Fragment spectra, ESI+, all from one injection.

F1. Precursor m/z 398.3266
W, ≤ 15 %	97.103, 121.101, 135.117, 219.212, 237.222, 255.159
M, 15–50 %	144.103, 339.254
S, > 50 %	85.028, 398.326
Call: Lipid: CAR 16:1 (C23H43NO4, [M+H]+). Retention 210 s.
Peaks: 85.028: C4H5O2+; 121.101: C9H13+; 135.117: C10H15+; 219.212: C16H27+ loss of C7H17NO4; 237.222: C16H29O+ loss of C7H15NO3; 255.159: C14H23O4+ loss of C9H21N; 339.254: C20H35O4+ loss of C3H9N; 398.326: precursor

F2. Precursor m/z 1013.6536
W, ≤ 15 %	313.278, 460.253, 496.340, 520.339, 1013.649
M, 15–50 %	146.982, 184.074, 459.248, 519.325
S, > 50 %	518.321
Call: Ion formula C48H100N2NaO14P2+; adduct and structure open. (p = 0.99). Retention 212 s.
Peaks: 146.982: C2H5NaO4P+; 1013.649: precursor

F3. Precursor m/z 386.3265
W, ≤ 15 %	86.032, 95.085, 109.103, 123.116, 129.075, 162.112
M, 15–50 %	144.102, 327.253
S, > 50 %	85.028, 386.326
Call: Level 3: CAR 15:0 | C22H43NO4 | [M+H]+. Retention 212 s.
Peaks: 85.028: C4H5O2+; 95.085: C7H11+; 123.116: C9H15+; 144.102: C7H14NO2+; 162.112: C7H16NO3+; 327.253: C19H35O4+ loss of C3H9N; 386.326: precursor

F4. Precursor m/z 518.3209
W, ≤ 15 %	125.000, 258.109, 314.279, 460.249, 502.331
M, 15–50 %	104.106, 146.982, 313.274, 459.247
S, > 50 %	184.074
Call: Ion formula C24H50NNaO7P+; adduct and structure open. Likely class: Glycerophospholipids. (p = 1.00). Retention 214 s.
Peaks: 104.106: C5H14NO+; 146.982: C2H5NaO4P+; 313.274: C19H37O3+; 459.247: C21H41NaO7P+ loss of C3H9N

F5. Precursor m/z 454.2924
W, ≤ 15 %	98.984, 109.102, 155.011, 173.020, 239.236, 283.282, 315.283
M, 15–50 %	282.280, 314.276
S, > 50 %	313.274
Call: Level 3: LPE 16:0 | C21H44NO7P | [M+H]+. Retention 214 s.
Peaks: 98.984: H4O4P+; 155.011: C3H8O5P+; 173.020: C3H10O6P+; 239.236: C16H31O+; 282.280: C18H36NO+ loss of C3H9O6P; 313.274: C19H37O3+ loss of C2H8NO4P

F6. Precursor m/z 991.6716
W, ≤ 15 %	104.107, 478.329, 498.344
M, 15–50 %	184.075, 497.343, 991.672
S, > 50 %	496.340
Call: Ion formula C48H101N2O14P2+; adduct and structure open. Likely class: Glycerophospholipids. (p = 0.98). Retention 216 s.
Peaks: 104.107: C5H14NO+; 478.329: C24H49NO6P+; 991.672: precursor

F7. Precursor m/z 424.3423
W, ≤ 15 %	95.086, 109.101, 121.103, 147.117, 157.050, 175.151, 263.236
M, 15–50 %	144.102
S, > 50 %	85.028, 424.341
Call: [M]+ of CAR 18:2, C25H46NO4. (p = 0.91). Retention 221 s.
Peaks: 85.028: C4H5O2+; 95.086: C7H11+; 109.101: C8H13+; 144.102: C7H14NO2+; 147.117: C11H15+; 157.050: C7H9O4+; 263.236: C18H31O+ loss of C7H15NO3; 424.341: precursor

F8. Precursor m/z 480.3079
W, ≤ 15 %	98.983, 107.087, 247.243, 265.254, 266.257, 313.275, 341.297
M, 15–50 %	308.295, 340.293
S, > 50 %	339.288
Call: lysophosphatidylethanolamine; LPE 18:1; C23H46NO7P; [M+H]+. The chain is known only by its carbons and double bonds. Retention 223 s.
Peaks: 107.087: C8H11+; 247.243: C18H31+; 308.295: C20H38NO+ loss of C3H9O6P; 313.275: C19H37O3+ loss of C4H10NO4P; 339.288: C21H39O3+ loss of C2H8NO4P

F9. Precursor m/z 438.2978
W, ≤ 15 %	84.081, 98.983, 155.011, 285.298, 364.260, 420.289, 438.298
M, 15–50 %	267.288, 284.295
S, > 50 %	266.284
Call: LPE O-16:1, C21H44NO6P, [M+H]+ (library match). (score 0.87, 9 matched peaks). Retention 224 s.
Peaks: 84.081: C5H10N+; 98.983: H4O4P+; 266.284: C18H36N+ loss of C3H9O6P; 284.295: C18H38NO+ loss of C3H7O5P; 364.260: C18H39NO4P+ loss of C3H6O2; 420.289: C21H43NO5P+ loss of H2O; 438.298: precursor

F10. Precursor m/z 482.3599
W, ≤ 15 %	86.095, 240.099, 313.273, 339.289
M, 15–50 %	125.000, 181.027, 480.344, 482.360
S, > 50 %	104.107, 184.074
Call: [M+H]+ of C24H52NO6P. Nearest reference: LPC O-16:0; the fit is partial. Belongs to ether lysophosphatidylcholine. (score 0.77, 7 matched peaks). Retention 229 s.
Peaks: 104.107: C5H14NO+; 125.000: C2H6O4P+; 181.027: C5H10O5P+; 184.074: C5H15NO4P+; 240.099: C8H19NO5P+; 482.360: precursor

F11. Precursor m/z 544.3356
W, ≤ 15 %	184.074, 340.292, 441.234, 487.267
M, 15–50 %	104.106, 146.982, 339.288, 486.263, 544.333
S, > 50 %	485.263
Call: Ion formula C26H52NNaO7P+; adduct and structure open. Likely class: Glycerophospholipids. (p = 1.00). Retention 232 s.
Peaks: 104.106: C5H14NO+; 146.982: C2H5NaO4P+; 485.263: C23H43NaO7P+ loss of C3H9N; 544.333: precursor

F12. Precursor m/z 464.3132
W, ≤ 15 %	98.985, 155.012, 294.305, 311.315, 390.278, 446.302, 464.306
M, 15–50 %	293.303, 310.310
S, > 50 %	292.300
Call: Ion C23H47NO6P+, likely [M+H]+ of C23H46NO6P; structure open. (p = 0.97). Retention 233 s.
Structure candidates for C23H46NO6P [M+H]+, most likely first: CCCCCC=CCC=CCCCCCCCCNCCOP(=O)(O)OCC(O)CO (in silico) (0.14); none of these (0.86)
Peaks: 98.985: H4O4P+; 292.300: C20H38N+ loss of C3H9O6P; 310.310: C20H40NO+ loss of C3H7O5P; 390.278: C20H41NO4P+ loss of C3H6O2

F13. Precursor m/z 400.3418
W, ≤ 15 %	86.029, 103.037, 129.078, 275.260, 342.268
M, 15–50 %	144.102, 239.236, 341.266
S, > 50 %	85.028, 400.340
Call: CAR 16:0, C23H45NO4, [M+H]+; acylcarnitine by its class-specific fragments. Retention 235 s.
Peaks: 85.028: C4H5O2+; 144.102: C7H14NO2+; 239.236: C16H31O+ loss of C7H15NO3; 400.340: precursor

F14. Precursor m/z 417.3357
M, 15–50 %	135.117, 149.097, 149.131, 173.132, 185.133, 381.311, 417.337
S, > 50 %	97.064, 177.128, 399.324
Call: Ion C27H45O3+, likely [M+H]+ of C27H44O3; structure open. Likely class: Steroids and steroid derivatives. (p = 0.78). Retention 238 s.
Structure candidates for C27H44O3 [M+H]+, most likely first: 7alpha,26-dihydroxycholest-4-en-3-one, CC(CO)CCCC(C)C1CCC2C3C(O)CC4=CC(=O)CCC4(C)C3CCC12C (0.30); 7alpha,24-dihydroxycholest-4-en-3-one, CC(C)C(O)CCC(C)C1CCC2C3C(O)CC4=CC(=O)CCC4(C)C3CCC12C (0.03); none of these (0.67)
Peaks: 97.064: C6H9O+; 135.117: C10H15+; 149.097: C10H13O+; 173.132: C13H17+; 177.128: C12H17O+; 185.133: C14H17+; 399.324: C27H43O2+ loss of H2O; 417.337: precursor

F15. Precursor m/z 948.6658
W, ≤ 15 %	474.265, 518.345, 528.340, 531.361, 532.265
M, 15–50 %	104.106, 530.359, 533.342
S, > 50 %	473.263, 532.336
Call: Unassigned. Retention 239 s.

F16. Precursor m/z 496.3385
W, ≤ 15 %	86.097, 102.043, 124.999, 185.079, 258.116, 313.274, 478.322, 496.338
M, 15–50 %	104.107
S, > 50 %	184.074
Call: Lipid: LPC 16:0 (C24H50NO7P, [M+H]+). Retention 243 s.
Peaks: 104.107: C5H14NO+; 124.999: C2H6O4P+; 184.074: C5H15NO4P+; 313.274: C19H37O3+ loss of C5H14NO4P; 496.338: precursor

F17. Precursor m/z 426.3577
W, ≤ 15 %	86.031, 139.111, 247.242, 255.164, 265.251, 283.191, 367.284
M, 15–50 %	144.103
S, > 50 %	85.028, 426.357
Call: acylcarnitine; CAR 18:1; C25H47NO4; [M+H]+. The chain is known only by its carbons and double bonds. Retention 246 s.
Peaks: 85.028: C4H5O2+; 139.111: C9H15O+; 144.103: C7H14NO2+; 247.242: C18H31+ loss of C7H17NO4; 283.191: C16H27O4+ loss of C9H21N; 367.284: C22H39O4+ loss of C3H9N; 426.357: precursor

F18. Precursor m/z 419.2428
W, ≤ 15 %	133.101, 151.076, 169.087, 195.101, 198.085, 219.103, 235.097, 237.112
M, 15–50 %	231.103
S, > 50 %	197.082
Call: Ion formula C24H35O6+; adduct and structure open. Likely class: Prenol lipids. (p = 0.99). Retention 247 s.
Peaks: 133.101: C10H13+; 151.076: C9H11O2+; 169.087: C9H13O3+; 195.101: C11H15O3+; 197.082: C10H13O4+; 219.103: C13H15O3+; 235.097: C13H15O4+ loss of C11H20O2; 237.112: C13H17O4+ loss of C11H18O2

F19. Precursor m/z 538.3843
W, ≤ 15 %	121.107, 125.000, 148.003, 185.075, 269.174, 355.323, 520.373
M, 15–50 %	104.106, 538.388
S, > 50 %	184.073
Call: lysophosphatidylcholine; LPC 19:0; C27H56NO7P; [M+H]+. Retention 250 s.
Peaks: 104.106: C5H14NO+; 125.000: C2H6O4P+; 184.073: C5H15NO4P+; 269.174: C15H25O4+; 538.388: precursor

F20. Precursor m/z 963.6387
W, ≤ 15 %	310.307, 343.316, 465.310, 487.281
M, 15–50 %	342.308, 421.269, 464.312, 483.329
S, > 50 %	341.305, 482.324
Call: Ion formula C46H97N2O14P2+; adduct and structure open. Likely class: Glycerophospholipids. (p = 0.95). Retention 255 s.
Peaks: 341.305: C21H41O3+; 464.312: C23H47NO6P+

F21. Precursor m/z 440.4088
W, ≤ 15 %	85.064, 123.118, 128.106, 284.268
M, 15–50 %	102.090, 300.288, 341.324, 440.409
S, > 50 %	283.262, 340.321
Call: Ion C27H54NO3+, likely [M+H]+ of C27H53NO3; structure open. (p = 0.92). Retention 259 s.
Structure candidates for C27H53NO3 [M+H]+, most likely first: CCCCCCCCCCCCCCCC(=O)OCCN1C(C)(C)CC(O)CC1(C)C (in silico) (0.20); none of these (0.80)
Peaks: 85.064: C5H9O+; 123.118: C9H15+; 128.106: C7H14NO+; 283.262: C18H35O2+ loss of C9H19NO; 300.288: C18H38NO2+ loss of C9H16O; 340.321: C21H42NO2+ loss of C6H12O; 440.409: precursor

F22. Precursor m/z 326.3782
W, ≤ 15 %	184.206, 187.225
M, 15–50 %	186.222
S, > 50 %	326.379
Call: [M]+ of C22H48N: Didecyl-dimethylammonium, CCCCCCCCCC[N+](C)(C)CCCCCCCCCC, or an isomer much like it. Likely class: Organonitrogen compounds. (p = 0.95). Retention 267 s.
Structure candidates for C22H48N [M]+, most likely first: Didecyl-dimethylammonium, CCCCCCCCCC[N+](C)(C)CCCCCCCCCC (0.48); none of these (0.52)
Peaks: 184.206: C12H26N+ loss of C10H22; 186.222: C12H28N+ loss of C10H20; 326.379: precursor

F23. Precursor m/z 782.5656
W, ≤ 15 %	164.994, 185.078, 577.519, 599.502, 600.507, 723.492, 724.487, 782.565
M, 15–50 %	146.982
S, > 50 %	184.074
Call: Ion formula C42H82NNaO8P+; adduct and structure open. Likely class: Glycerophospholipids. (p = 0.97). Retention 272 s.
Peaks: 146.982: C2H5NaO4P+; 723.492: C39H73NaO8P+ loss of C3H9N; 782.565: precursor

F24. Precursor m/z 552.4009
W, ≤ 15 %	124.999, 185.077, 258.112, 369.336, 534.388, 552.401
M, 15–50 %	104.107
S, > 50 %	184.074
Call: lysophosphatidylcholine; LPC 20:0; C28H58NO7P; [M+H]+. Retention 273 s.
Peaks: 104.107: C5H14NO+; 552.401: precursor

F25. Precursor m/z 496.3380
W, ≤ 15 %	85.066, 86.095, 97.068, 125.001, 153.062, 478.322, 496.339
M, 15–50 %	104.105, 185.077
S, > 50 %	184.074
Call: Ion formula C24H51NO7P+; adduct and structure open. Likely class: Glycerophospholipids. (p = 1.00). Retention 275 s.
Peaks: 85.066: C5H9O+; 86.095: C5H12N+; 125.001: C2H6O4P+; 184.074: C5H15NO4P+; 496.339: precursor

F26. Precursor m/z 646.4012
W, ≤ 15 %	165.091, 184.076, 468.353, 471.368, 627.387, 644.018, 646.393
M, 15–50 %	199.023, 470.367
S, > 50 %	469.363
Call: Unassigned. Retention 280 s.

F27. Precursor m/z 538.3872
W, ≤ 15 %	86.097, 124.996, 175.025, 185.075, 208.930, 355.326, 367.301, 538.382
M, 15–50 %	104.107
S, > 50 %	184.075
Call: LPC 19:0, C27H56NO7P, [M+H]+; lysophosphatidylcholine by its class-specific fragments. Retention 281 s.
Peaks: 86.097: C5H12N+; 104.107: C5H14NO+; 184.075: C12H10NO+; 538.382: precursor

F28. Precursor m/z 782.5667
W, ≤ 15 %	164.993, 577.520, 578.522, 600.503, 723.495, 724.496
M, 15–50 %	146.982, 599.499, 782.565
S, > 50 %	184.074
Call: Ion formula C42H82NNaO8P+; adduct and structure open. Likely class: Glycerophospholipids. (p = 0.97). Retention 305 s.
Peaks: 146.982: C2H5NaO4P+; 577.520: C37H69O4+; 599.499: C37H68NaO4+ loss of C5H14NO4P; 723.495: C39H73NaO8P+ loss of C3H9N; 782.565: precursor

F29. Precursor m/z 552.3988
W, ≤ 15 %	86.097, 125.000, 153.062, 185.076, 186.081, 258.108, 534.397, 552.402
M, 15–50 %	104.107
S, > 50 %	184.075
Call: [M+H]+ of LPC 20:0, C28H58NO7P (rule-based lipid annotation). The spectrum gives chain length, not branching or attachment site. Retention 315 s.
Peaks: 86.097: C5H12N+; 104.107: C5H14NO+; 125.000: C2H6O4P+; 184.075: C12H10NO+; 552.402: precursor

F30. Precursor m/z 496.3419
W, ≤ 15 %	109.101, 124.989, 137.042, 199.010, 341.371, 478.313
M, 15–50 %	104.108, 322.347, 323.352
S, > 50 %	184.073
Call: Level 3: LPC 16:0 | C24H50NO7P | [M+H]+. Retention 317 s.
Peaks: 104.108: C5H14NO+; 109.101: C8H13+; 184.073: C5H15NO4P+; 322.347: C22H44N+ loss of C2H7O7P

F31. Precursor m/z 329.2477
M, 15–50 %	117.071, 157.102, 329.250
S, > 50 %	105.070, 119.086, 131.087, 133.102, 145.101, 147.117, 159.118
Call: Ion formula C22H33O2+; adduct and structure open. (p = 1.00). Retention 323 s.
Peaks: 105.070: C8H9+; 119.086: C9H11+; 133.102: C10H13+ loss of C12H20O2; 145.101: C11H13+ loss of C11H20O2; 147.117: C11H15+ loss of C11H18O2; 157.102: C12H13+ loss of C10H20O2; 329.250: precursor

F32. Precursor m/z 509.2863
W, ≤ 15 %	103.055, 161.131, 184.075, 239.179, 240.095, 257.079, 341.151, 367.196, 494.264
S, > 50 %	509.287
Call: Unassigned. Retention 325 s.

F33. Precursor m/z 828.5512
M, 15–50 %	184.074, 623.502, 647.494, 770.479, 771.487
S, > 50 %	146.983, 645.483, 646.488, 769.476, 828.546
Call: Ion formula C46H80NNaO8P+; adduct and structure open. Likely class: Glycerophospholipids. (p = 0.98). Retention 333 s.
Peaks: 146.983: C2H5NaO4P+; 769.476: C43H71NaO8P+ loss of C3H9N; 828.546: precursor

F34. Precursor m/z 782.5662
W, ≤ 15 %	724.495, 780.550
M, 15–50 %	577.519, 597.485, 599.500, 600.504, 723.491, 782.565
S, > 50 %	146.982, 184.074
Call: Ion C42H82NNaO8P+, likely [M+Na]+ of C42H82NO8P; structure open. Likely class: Glycerophospholipids. (p = 0.95). Retention 336 s.
Peaks: 146.982: C2H5NaO4P+; 723.491: C39H73NaO8P+ loss of C3H9N; 782.565: precursor

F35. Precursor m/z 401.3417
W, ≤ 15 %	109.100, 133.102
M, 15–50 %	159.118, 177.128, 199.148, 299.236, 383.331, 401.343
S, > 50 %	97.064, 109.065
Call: Ion formula C27H45O2+; adduct and structure open. (p = 0.99). Retention 345 s.
Structure candidates, most likely first: 3-oxocholest-4-en-26-ol, CC(CO)CCCC(C)C1CCC2C3CCC4=CC(=O)CCC4(C)C3CCC12C as [M+H]+ (0.05); 25-epoxycholesterol, CC(CCC1OC1(C)C)C1CCC2C3CC=C4CC(O)CCC4(C)C3CCC12C as [M+H]+ (0.04); cholest-5-ene-3beta,7alpha,26-triol, CC(CO)CCCC(C)C1CCC2C3C(O)C=C4CC(O)CCC4(C)C3CCC12C as [M+H-H2O]+ (0.03); 7-alpha-hydroxy-4-cholesten-3-one, CC(C)CCCC(C)C1CCC2C3C(O)CC4=CC(=O)CCC4(C)C3CCC12C as [M+H]+ (0.03); none of these (0.85)
Peaks: 109.065: C7H9O+; 133.102: C10H13+; 177.128: C12H17O+; 199.148: C15H19+; 299.236: C21H31O+ loss of C6H14O; 383.331: C27H43O+ loss of H2O; 401.343: precursor

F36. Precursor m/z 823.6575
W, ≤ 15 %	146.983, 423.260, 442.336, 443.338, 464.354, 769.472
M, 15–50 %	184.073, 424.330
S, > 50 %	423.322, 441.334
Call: Ion formula C54H88NaO4+; adduct and structure open. (p = 0.94). Retention 346 s.
Peaks: 184.073: C9H12O4+•; 423.322: C27H44NaO2+; 424.330: C27H45NaO2+•

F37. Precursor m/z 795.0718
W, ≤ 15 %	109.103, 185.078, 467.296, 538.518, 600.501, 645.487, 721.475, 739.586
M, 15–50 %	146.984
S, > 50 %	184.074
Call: Unknown. Retention 348 s.

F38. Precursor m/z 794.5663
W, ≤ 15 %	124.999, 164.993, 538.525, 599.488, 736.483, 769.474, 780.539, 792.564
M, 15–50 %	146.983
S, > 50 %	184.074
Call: Ion C45H81NO8P+, likely [M+H]+ of C45H80NO8P; structure open. Likely class: Glycerophospholipids. (p = 0.96). Retention 349 s.
Peaks: 124.999: C2H6O4P+; 184.074: C5H15NO4P+

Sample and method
Organism: Mus musculus
Instrument: impact
Material: feces
Genotype: ApoE knockout
Data set: ApoE-Knockout Mice Hypoxia Antibiotics
Keywords: Fecal, Mouse, Hypoxia
